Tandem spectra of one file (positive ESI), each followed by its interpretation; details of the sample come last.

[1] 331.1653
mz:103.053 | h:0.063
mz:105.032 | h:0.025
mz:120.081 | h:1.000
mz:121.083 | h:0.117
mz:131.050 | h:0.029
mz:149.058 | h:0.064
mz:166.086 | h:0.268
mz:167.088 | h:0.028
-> Phenylalanine, C9H11NO2, [2M+H]+, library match (level 2). SMILES NC(Cc1ccccc1)C(=O)O. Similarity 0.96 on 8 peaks. tR 30 s.
Annotated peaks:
  m/z 120.081 C8H10N+ phenylalanine immonium
  m/z 166.086 C9H12NO2+

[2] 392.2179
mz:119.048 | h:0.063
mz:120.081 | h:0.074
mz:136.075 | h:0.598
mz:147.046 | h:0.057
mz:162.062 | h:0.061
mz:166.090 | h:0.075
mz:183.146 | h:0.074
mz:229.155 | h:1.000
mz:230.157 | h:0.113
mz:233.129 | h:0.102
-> C20H30N3O5+; most likely C20H29N3O5 as [M+H]+. No structure assigned. tR 171 s.
Possible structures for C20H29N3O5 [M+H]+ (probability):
  Tyr-Pro-Ile, CCC(C)C(NC(=O)C1CCCN1C(=O)C(N)Cc1ccc(O)cc1)C(=O)O: 23%
  Tyr-Pro-Leu, CC(C)CC(NC(=O)C1CCCN1C(=O)C(N)Cc1ccc(O)cc1)C(=O)O: 10%
  Tyr-Leu-Pro, CC(C)CC(NC(=O)C(N)Cc1ccc(O)cc1)C(=O)N1CCCC1C(=O)O: 4%
  not listed: 63%
Annotated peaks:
  m/z 119.048 C8H7O+
  m/z 120.081 C8H10N+
  m/z 136.075 C8H10NO+
  m/z 229.155 C11H21N2O3+
  m/z 233.129 C13H17N2O2+

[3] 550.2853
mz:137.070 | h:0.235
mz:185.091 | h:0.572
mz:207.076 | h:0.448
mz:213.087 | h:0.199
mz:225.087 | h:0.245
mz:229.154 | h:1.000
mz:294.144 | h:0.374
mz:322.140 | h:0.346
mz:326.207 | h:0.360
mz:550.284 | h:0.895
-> C26H40N5O8+; most likely C26H39N5O8 as [M+H]+. No structure assigned. tR 189 s.
Annotated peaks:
  m/z 137.070 C7H9N2O+
  m/z 185.091 C8H13N2O3+
  m/z 207.076 C10H11N2O3+
  m/z 213.087 C9H13N2O4+
  m/z 225.087 C10H13N2O4+
  m/z 229.154 C11H21N2O3+
  m/z 294.144 C14H20N3O4+
  m/z 322.140 C15H20N3O5+
  m/z 326.207 C16H28N3O4+
  m/z 550.284 precursor

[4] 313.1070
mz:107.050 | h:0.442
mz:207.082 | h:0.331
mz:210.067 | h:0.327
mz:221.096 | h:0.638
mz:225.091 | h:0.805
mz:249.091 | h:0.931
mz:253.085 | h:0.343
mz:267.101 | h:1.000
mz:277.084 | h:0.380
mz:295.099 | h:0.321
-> C18H17O5+; most likely C18H16O5 as [M+H]+. No structure assigned. tR 219 s.
Annotated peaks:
  m/z 107.050 C7H7O+
  m/z 210.067 C14H10O2+•
  m/z 221.096 C16H13O+ loss of C2H4O4
  m/z 225.091 C15H13O2+ loss of C3H4O3
  m/z 249.091 C17H13O2+ loss of CH2O2 + H2O
  m/z 253.085 C16H13O3+ loss of C2H4O2
  m/z 267.101 C17H15O3+ loss of CH2O2
  m/z 277.084 C18H13O3+ loss of 2 H2O

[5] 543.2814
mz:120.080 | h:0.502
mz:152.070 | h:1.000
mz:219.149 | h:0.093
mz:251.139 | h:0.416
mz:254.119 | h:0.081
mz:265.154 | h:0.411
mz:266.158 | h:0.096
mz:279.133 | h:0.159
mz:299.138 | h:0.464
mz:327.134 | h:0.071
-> C28H39N4O7+; most likely C28H38N4O7 as [M+H]+. No structure assigned. tR 234 s.
Annotated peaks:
  m/z 120.080 C8H10N+
  m/z 152.070 C8H10NO2+
  m/z 219.149 C13H19N2O+
  m/z 251.139 C13H19N2O3+
  m/z 265.154 C14H21N2O3+
  m/z 279.133 C14H19N2O4+
  m/z 299.138 C17H19N2O3+
  m/z 327.134 C18H19N2O4+

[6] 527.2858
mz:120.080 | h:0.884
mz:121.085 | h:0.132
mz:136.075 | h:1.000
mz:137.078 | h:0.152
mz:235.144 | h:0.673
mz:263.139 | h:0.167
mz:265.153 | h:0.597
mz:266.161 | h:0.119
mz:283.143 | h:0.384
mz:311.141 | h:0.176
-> C28H39N4O6+; most likely C28H38N4O6 as [M+H]+. No structure assigned. Likely class: Polypeptides. tR 245 s.
Possible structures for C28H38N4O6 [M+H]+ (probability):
  CC(C)C(N)C(=O)NC(Cc1ccc(O)cc1)C(=O)NC(Cc1ccccc1)C(=O)NC(C(=O)O)C(C)C (in silico): 19%
  not listed: 81%
Annotated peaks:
  m/z 120.080 C8H10N+
  m/z 136.075 C8H10NO+
  m/z 235.144 C13H19N2O2+
  m/z 263.139 C14H19N2O3+
  m/z 266.161 C14H22N2O3+•
  m/z 283.143 C17H19N2O2+

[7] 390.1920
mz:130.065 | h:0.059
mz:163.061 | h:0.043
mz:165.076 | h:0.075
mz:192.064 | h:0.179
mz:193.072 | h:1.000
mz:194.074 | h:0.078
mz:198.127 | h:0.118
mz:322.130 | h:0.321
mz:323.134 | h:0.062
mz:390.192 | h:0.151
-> Level 2: Roquefortine C | C22H23N5O2 | [M+H]+ | C=CC(C)(C)C12CC3C(O)=NC(=Cc4cnc[nH]4)C(=O)N3C1Nc1ccccc12 The isomer C=CC(C)(C)C12Cc3c(O)nc(Cc4c[nH]cn4)c(=O)n3C1Nc1ccccc12 fits about as well. tR 260 s.
Annotated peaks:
  m/z 130.065 C9H8N+
  m/z 163.061 C7H7N4O+
  m/z 165.076 C7H9N4O+
  m/z 192.064 C8H8N4O2+•
  m/z 193.072 C8H9N4O2+
  m/z 198.127 C14H16N+
  m/z 322.130 C17H16N5O2+ loss of C5H8
  m/z 390.192 precursor

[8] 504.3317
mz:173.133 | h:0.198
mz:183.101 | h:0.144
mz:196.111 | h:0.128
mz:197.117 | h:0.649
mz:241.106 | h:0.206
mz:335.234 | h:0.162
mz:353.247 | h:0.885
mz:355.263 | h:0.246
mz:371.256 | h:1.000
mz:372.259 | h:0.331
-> Ion formula C29H46NO6+; adduct and structure open. Likely class: Steroids and steroid derivatives. tR 274 s.
Annotated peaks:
  m/z 173.133 C13H17+
  m/z 183.101 C10H15O3+
  m/z 196.111 C14H14N+
  m/z 197.117 C11H17O3+
  m/z 241.106 C12H17O5+
  m/z 353.247 C24H33O2+
  m/z 355.263 C24H35O2+
  m/z 371.256 C24H35O3+

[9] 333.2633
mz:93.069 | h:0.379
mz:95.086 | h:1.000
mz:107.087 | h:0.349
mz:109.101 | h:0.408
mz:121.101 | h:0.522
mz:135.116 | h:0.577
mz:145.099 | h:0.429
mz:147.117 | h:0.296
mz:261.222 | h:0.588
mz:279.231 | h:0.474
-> C18H37O5+; most likely C18H36O5 as [M+H]+. No structure assigned. tR 280 s.
Annotated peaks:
  m/z 93.069 C7H9+
  m/z 95.086 C7H11+
  m/z 109.101 C8H13+
  m/z 121.101 C9H13+
  m/z 135.116 C10H15+
  m/z 147.117 C11H15+
  m/z 261.222 C18H29O+ loss of H8O4
  m/z 279.231 C18H31O2+ loss of 3 H2O

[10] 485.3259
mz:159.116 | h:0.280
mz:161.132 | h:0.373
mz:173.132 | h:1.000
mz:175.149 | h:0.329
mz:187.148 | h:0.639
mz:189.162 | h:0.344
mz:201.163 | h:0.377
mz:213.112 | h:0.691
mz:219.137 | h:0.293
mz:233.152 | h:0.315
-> C30H45O5+; most likely C30H44O5 as [M+H]+. No structure assigned. tR 302 s.
Annotated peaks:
  m/z 159.116 C12H15+
  m/z 161.132 C12H17+
  m/z 173.132 C13H17+
  m/z 175.149 C13H19+
  m/z 187.148 C14H19+
  m/z 201.163 C15H21+
  m/z 213.112 C11H17O4+
  m/z 219.137 C14H19O2+
  m/z 233.152 C15H21O2+

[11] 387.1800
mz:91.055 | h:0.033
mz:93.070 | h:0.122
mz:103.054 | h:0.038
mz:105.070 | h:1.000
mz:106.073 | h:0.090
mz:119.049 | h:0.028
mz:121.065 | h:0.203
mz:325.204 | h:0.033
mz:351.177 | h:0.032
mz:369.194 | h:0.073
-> C22H27O6+; most likely C22H26O6 as [M+H]+. No structure assigned. tR 317 s.
Possible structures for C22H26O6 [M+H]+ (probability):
  Cc1ccc(C2OC3COC(c4ccc(C)cc4)OC3C(C(O)CO)O2)cc1: 51%
  Cc1ccc(C2OCC(C3OC(c4ccc(C)cc4)OC3C(O)CO)O2)cc1: 5%
  Cc1ccc(C2OCC(C(O)C(O)C3COC(c4ccc(C)cc4)O3)O2)cc1: 4%
  not listed: 40%
Annotated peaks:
  m/z 93.070 C7H9+
  m/z 105.070 C8H9+
  m/z 121.065 C8H9O+

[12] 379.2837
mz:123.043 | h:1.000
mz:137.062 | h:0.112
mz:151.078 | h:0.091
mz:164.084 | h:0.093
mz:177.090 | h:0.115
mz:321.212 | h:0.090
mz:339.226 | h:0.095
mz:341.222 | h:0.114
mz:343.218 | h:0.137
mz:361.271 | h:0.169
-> Ion formula C23H39O4+; adduct and structure open. tR 422 s.
Annotated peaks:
  m/z 123.043 C7H7O2+
  m/z 177.090 C11H13O2+

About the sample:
Organism: Mus musculus
Instrument: impact
Study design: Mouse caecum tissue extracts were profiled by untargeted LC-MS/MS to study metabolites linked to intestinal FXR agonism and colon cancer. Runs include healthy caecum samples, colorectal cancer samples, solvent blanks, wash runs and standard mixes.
Extract: methanol-water (1:1)
Material: caecum tissue
Health: healthy
Method: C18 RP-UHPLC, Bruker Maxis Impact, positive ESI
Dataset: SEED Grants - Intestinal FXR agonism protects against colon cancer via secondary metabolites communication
